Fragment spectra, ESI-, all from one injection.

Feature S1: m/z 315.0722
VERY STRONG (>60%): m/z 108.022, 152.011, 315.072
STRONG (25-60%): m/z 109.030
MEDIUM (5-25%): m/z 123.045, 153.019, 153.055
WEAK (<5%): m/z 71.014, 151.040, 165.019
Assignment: Ion C13H15O9-, likely [M-H]- of C13H16O9; structure open. Collision energy 27.5.
Peak formulas, by exact mass: 315.072 = precursor; 153.055 = C8H9O3-; 153.019 = C7H5O4-; 152.011 = C7H4O4-•; 123.045 = C7H7O2-; 109.030 = C6H5O2-; 108.022 = C6H4O2-•
Chance of each structure for C13H16O9 [M-H]-: gentisic acid 5-O-beta-glucoside, O=C(O)c1cc(OC2OC(CO)C(O)C(O)C2O)ccc1O 15%; Protocatechuic acid 4-O-beta-glucoside, O=C(O)c1ccc(OC2OC(CO)C(O)C(O)C2O)c(O)c1 4%; 2,3-dihydroxybenzoic acid 3-O-glucoside, O=C(O)c1cccc(OC2OC(CO)C(O)C(O)C2O)c1O 3%; 2,5-dihydroxybenzoic acid 2-O-glucoside, O=C(O)c1cc(O)ccc1OC1OC(CO)C(O)C(O)C1O 3%; other 75%

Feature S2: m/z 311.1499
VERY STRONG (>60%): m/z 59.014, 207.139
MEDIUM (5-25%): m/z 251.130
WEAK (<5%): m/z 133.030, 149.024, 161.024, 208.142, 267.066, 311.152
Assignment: Ion C16H23O6-, likely [M-H]- of C16H24O6; structure open. Collision energy 27.5.
Peak formulas, by exact mass: 311.152 = precursor; 251.130 = C14H19O4-; 207.139 = C13H19O2-; 149.024 = C8H5O3-; 59.014 = C2H3O2-

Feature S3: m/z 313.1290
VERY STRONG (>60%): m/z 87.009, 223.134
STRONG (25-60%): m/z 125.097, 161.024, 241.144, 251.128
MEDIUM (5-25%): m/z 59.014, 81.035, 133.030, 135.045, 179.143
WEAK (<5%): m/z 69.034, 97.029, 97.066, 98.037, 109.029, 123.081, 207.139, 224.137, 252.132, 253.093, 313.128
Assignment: Ion C15H21O7-, likely [M-H]- of C15H22O7; structure open. Collision energy 27.5.
Peak formulas, by exact mass: 313.128 = precursor; 241.144 = C13H21O4-; 161.024 = C9H5O3-; 135.045 = C8H7O2-; 133.030 = C8H5O2-; 125.097 = C8H13O-; 109.029 = C6H5O2-; 87.009 = C3H3O3-; 81.035 = C5H5O-; 59.014 = C2H3O2-
Chance of each structure for C15H22O7 [M-H]-: O=C(O)CCCCCCC1C(=O)CC(O)C1CC(=O)C(=O)O 10%; other 90%

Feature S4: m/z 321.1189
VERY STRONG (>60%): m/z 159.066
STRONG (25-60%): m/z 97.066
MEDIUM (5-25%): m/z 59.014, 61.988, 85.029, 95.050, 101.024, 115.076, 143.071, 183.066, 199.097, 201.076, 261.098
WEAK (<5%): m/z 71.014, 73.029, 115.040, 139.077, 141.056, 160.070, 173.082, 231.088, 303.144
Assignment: Ion C13H21O9-, likely [M-H]- of C13H22O9; structure open. Collision energy 27.5.
Peak formulas, by exact mass: 261.098 = C11H17O7-; 199.097 = C10H15O4-; 183.066 = C9H11O4-; 159.066 = C7H11O4-; 143.071 = C7H11O3-; 115.076 = C6H11O2-; 101.024 = C4H5O3-; 97.066 = C6H9O-; 95.050 = C6H7O-; 85.029 = C4H5O2-; 73.029 = C3H5O2-; 59.014 = C2H3O2-
Chance of each structure for C13H22O9 [M-H]-: O=C(O)CCCCCC(=O)OCC1OC(O)C(O)C(O)C1O (in silico) 9%; O=C(O)CCCCCC(=O)OC1OC(CO)C(O)C(O)C1O (in silico) 3%; other 88%

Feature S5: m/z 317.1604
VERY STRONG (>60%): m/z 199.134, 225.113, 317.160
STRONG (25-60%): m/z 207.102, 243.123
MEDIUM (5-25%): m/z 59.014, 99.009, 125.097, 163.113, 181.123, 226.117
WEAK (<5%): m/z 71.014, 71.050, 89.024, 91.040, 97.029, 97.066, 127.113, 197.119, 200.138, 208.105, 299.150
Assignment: Composition C15H25O7-; not identified further. Collision energy 27.5.
Peak formulas, by exact mass: 317.160 = precursor; 225.113 = C12H17O4-; 207.102 = C12H15O3-; 199.134 = C11H19O3-; 181.123 = C11H17O2-; 163.113 = C11H15O-; 127.113 = C8H15O-; 125.097 = C8H13O-; 99.009 = C4H3O3-; 91.040 = C3H7O3-; 71.050 = C4H7O-; 71.014 = C3H3O2-; 59.014 = C2H3O2-

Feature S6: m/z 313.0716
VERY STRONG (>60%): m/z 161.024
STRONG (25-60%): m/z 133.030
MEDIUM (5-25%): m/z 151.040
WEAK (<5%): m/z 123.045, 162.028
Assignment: Ion C17H13O6-, likely [M-H]- of C17H14O6; structure open. Collision energy 27.5.
Peak formulas, by exact mass: 161.024 = C9H5O3-; 151.040 = C8H7O3-; 133.030 = C8H5O2-; 123.045 = C7H7O2-
Chance of each structure for C17H14O6 [M-H]-: 3,4-Dihydroxycinnamoyl-(Z)-2-(3,4-dihydroxyphenyl)ethenol, O=C(C=Cc1ccc(O)c(O)c1)OC=Cc1ccc(O)c(O)c1 34%; O=C1C=C(c2ccc(O)c(O)c2)OC(c2cc(O)ccc2O)C1 25%; O=C(C=Cc1ccc(O)c(O)c1)OC=Cc1cc(O)cc(O)c1 12%; other 29%

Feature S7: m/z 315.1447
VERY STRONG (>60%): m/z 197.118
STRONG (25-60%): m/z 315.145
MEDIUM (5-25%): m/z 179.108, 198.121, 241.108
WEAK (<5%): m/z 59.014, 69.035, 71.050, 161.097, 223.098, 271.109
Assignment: Composition C15H23O7-; not identified further. Collision energy 27.5.
Peak formulas, by exact mass: 315.145 = precursor; 241.108 = C12H17O5-; 197.118 = C11H17O3-; 179.108 = C11H15O2-

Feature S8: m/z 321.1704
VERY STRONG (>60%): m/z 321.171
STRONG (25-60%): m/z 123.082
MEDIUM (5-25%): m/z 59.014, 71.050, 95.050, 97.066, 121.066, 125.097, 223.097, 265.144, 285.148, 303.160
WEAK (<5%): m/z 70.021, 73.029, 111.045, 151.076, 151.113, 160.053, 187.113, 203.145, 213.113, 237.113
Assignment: Ion C18H25O5-, likely [M-H]- of C18H26O5; structure open. Collision energy 27.5.
Peak formulas, by exact mass: 321.171 = precursor; 237.113 = C13H17O4-; 223.097 = C12H15O4-; 203.145 = C14H19O-; 187.113 = C13H15O-; 160.053 = C10H8O2-•; 151.113 = C10H15O-; 151.076 = C9H11O2-; 125.097 = C8H13O-; 123.082 = C8H11O-; 121.066 = C8H9O-; 111.045 = C6H7O2-; 97.066 = C6H9O-; 95.050 = C6H7O-; 73.029 = C3H5O2-; 71.050 = C4H7O-; 59.014 = C2H3O2-

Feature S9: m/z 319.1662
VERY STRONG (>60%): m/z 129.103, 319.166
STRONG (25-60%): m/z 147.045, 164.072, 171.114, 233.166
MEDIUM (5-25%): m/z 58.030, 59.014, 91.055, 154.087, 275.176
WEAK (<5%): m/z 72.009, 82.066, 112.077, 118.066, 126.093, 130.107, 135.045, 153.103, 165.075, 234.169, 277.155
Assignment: Composition C17H23N2O4-; not identified further. Collision energy 27.5.
Peak formulas, by exact mass: 319.166 = precursor; 233.166 = C14H21N2O-; 171.114 = C8H15N2O2-; 164.072 = C9H10NO2-; 154.087 = C8H12NO2-; 153.103 = C8H13N2O-; 147.045 = C9H7O2-; 129.103 = C6H13N2O-; 118.066 = C8H8N-; 112.077 = C6H10NO-; 91.055 = C7H7-; 72.009 = C2H2NO2-; 59.014 = C2H3O2-; 58.030 = C2H4NO-

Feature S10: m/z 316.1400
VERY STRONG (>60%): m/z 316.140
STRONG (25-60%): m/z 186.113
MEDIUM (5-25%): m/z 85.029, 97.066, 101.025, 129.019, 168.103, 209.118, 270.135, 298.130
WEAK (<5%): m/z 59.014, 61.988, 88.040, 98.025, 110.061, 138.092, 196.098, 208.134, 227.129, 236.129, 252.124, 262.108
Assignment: Composition C14H22NO7-; not identified further. Collision energy 27.5.
Peak formulas, by exact mass: 316.140 = precursor; 270.135 = C13H20NO5-; 252.124 = C13H18NO4-; 227.129 = C12H19O4-; 208.134 = C12H18NO2-; 196.098 = C10H14NO3-; 186.113 = C9H16NO3-; 168.103 = C9H14NO2-; 138.092 = C8H12NO-; 129.019 = C5H5O4-; 110.061 = C6H8NO-; 101.025 = C4H5O3-; 98.025 = C4H4NO2-; 97.066 = C6H9O-; 88.040 = C3H6NO2-; 85.029 = C4H5O2-; 59.014 = C2H3O2-

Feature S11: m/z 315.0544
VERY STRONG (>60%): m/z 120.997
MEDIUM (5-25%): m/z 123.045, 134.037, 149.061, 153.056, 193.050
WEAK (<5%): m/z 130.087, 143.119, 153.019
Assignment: Ion C13H15O7S-, likely [M-H]- of C13H16O7S; structure open. Collision energy 27.5.
Peak formulas, by exact mass: 153.056 = C8H9O3-; 149.061 = C9H9O2-; 134.037 = C8H6O2-•; 123.045 = C7H7O2-; 120.997 = C3H5O3S-
Chance of each structure for C13H16O7S [M-H]-: COc1cc(C(CC(=O)O)SCC(O)C(=O)O)ccc1O (in silico) 16%; other 84%

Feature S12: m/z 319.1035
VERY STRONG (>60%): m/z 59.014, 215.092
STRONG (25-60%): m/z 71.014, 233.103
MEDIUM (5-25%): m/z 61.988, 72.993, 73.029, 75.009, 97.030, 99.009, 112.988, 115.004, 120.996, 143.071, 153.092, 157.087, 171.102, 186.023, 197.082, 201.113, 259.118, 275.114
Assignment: Composition C13H19O9-; not identified further. Collision energy 27.5.
Peak formulas, by exact mass: 275.114 = C12H19O7-; 233.103 = C10H17O6-; 215.092 = C10H15O5-; 201.113 = C10H17O4-; 197.082 = C10H13O4-; 157.087 = C8H13O3-; 153.092 = C9H13O2-; 143.071 = C7H11O3-; 115.004 = C4H3O4-; 112.988 = C4HO4-; 99.009 = C4H3O3-; 97.030 = C5H5O2-; 75.009 = C2H3O3-; 73.029 = C3H5O2-; 72.993 = C2HO3-; 71.014 = C3H3O2-; 59.014 = C2H3O2-

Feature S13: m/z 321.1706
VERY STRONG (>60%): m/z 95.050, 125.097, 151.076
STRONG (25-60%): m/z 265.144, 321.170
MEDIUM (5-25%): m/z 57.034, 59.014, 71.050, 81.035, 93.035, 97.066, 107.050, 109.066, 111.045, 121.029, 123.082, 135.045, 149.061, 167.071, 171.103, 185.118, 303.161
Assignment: Ion C18H25O5-, likely [M-H]- of C18H26O5; structure open. Collision energy 27.5.
Peak formulas, by exact mass: 321.170 = precursor; 303.161 = C18H23O4-; 185.118 = C10H17O3-; 171.103 = C9H15O3-; 167.071 = C9H11O3-; 151.076 = C9H11O2-; 149.061 = C9H9O2-; 135.045 = C8H7O2-; 125.097 = C8H13O-; 123.082 = C8H11O-; 121.029 = C7H5O2-; 111.045 = C6H7O2-; 109.066 = C7H9O-; 107.050 = C7H7O-; 97.066 = C6H9O-; 95.050 = C6H7O-; 93.035 = C6H5O-; 81.035 = C5H5O-; 71.050 = C4H7O-; 59.014 = C2H3O2-; 57.034 = C3H5O-

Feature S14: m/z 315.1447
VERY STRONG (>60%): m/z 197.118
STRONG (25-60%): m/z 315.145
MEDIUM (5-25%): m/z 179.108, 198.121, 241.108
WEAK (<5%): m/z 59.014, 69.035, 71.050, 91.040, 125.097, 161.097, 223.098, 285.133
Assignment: Composition C15H23O7-; not identified further. Collision energy 27.5.
Peak formulas, by exact mass: 315.145 = precursor; 241.108 = C12H17O5-; 197.118 = C11H17O3-; 179.108 = C11H15O2-

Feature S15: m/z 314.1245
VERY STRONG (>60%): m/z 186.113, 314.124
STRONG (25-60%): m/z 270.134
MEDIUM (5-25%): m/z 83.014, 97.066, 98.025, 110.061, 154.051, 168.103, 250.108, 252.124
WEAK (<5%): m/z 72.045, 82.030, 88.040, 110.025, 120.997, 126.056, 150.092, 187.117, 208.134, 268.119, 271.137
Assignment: Composition C14H20NO7-; not identified further. Collision energy 27.5.
Peak formulas, by exact mass: 314.124 = precursor; 268.119 = C13H18NO5-; 208.134 = C12H18NO2-; 186.113 = C9H16NO3-; 168.103 = C9H14NO2-; 154.051 = C7H8NO3-; 150.092 = C9H12NO-; 126.056 = C6H8NO2-; 110.061 = C6H8NO-; 110.025 = C5H4NO2-; 98.025 = C4H4NO2-; 97.066 = C6H9O-; 88.040 = C3H6NO2-; 83.014 = C4H3O2-; 82.030 = C4H4NO-; 72.045 = C3H6NO-

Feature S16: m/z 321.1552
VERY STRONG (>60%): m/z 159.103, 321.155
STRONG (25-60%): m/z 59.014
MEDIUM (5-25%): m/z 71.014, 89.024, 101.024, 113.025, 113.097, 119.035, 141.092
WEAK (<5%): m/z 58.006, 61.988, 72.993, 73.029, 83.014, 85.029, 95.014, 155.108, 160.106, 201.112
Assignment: Ion C14H25O8-, likely [M-H]- of C14H26O8; structure open. Collision energy 27.5.
Peak formulas, by exact mass: 321.155 = precursor; 159.103 = C8H15O3-; 141.092 = C8H13O2-; 119.035 = C4H7O4-; 113.097 = C7H13O-; 113.025 = C5H5O3-; 101.024 = C4H5O3-; 89.024 = C3H5O3-; 85.029 = C4H5O2-; 71.014 = C3H3O2-; 59.014 = C2H3O2-
Chance of each structure for C14H26O8 [M-H]-: CCCCCCC(OC1OC(CO)C(O)C(O)C1O)C(=O)O (in silico) 16%; other 84%

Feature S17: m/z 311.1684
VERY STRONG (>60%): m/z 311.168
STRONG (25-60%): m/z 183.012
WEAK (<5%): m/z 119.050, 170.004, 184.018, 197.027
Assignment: Ion C17H27O3S-, likely [M-H]- of C17H28O3S; structure open. Likely class: Benzene and substituted derivatives. Collision energy 27.5.
Peak formulas, by exact mass: 311.168 = precursor; 183.012 = C8H7O3S-
Chance of each structure for C17H28O3S [M-H]-: 4-undecan-3-ylbenzenesulfonic acid, CCCCCCCCC(CC)c1ccc(S(=O)(=O)O)cc1 13%; 4-undecan-6-ylbenzenesulfonic acid, CCCCCC(CCCCC)c1ccc(S(=O)(=O)O)cc1 11%; C11-LAS, CCCCCCC(CCCC)c1ccc(S(=O)(=O)O)cc1 7%; 4-undecan-2-ylbenzenesulfonic acid, CCCCCCCCCC(C)c1ccc(S(=O)(=O)O)cc1 7%; other 62%

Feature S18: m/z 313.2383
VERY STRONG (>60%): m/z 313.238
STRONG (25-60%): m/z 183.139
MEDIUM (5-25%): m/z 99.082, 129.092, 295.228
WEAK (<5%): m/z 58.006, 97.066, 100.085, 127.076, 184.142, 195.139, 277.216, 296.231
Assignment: C18H34O4, seen as [M-H]-: FA 18:1;O2. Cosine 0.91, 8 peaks. Collision energy 27.5.
Peak formulas, by exact mass: 313.238 = precursor; 195.139 = C12H19O2-; 183.139 = C11H19O2-; 129.092 = C7H13O2-; 127.076 = C7H11O2-; 99.082 = C6H11O-

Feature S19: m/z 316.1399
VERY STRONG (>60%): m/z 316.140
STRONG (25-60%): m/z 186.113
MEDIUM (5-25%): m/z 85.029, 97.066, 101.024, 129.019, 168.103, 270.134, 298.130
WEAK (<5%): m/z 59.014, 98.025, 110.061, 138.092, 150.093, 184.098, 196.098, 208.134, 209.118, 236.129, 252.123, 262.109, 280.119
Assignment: Composition C14H22NO7-; not identified further. Collision energy 27.5.
Peak formulas, by exact mass: 316.140 = precursor; 262.109 = C14H16NO4-; 236.129 = C13H18NO3-; 209.118 = C12H17O3-; 196.098 = C10H14NO3-; 186.113 = C9H16NO3-; 184.098 = C9H14NO3-; 168.103 = C9H14NO2-; 150.093 = C9H12NO-; 138.092 = C8H12NO-; 129.019 = C5H5O4-; 110.061 = C6H8NO-; 101.024 = C4H5O3-; 98.025 = C4H4NO2-; 97.066 = C6H9O-; 85.029 = C4H5O2-; 59.014 = C2H3O2-

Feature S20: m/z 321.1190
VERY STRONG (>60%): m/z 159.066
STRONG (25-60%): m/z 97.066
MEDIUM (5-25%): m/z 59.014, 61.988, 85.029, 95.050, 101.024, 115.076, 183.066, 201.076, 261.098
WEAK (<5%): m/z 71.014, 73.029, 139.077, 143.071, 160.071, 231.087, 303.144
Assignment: Ion C13H21O9-, likely [M-H]- of C13H22O9; structure open. Collision energy 27.5.
Peak formulas, by exact mass: 183.066 = C9H11O4-; 159.066 = C7H11O4-; 143.071 = C7H11O3-; 115.076 = C6H11O2-; 101.024 = C4H5O3-; 97.066 = C6H9O-; 95.050 = C6H7O-; 85.029 = C4H5O2-; 71.014 = C3H3O2-; 59.014 = C2H3O2-
Chance of each structure for C13H22O9 [M-H]-: O=C(O)CCCCCC(=O)OCC1OC(O)C(O)C(O)C1O (in silico) 9%; O=C(O)CCCCCC(=O)OC1OC(CO)C(O)C(O)C1O (in silico) 3%; other 88%

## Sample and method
Organism listed for the study: Canna indica
Acquired on: Q Exactive
Project: Reference metabolome of Canna indica, several tissues, redundant spectra removed
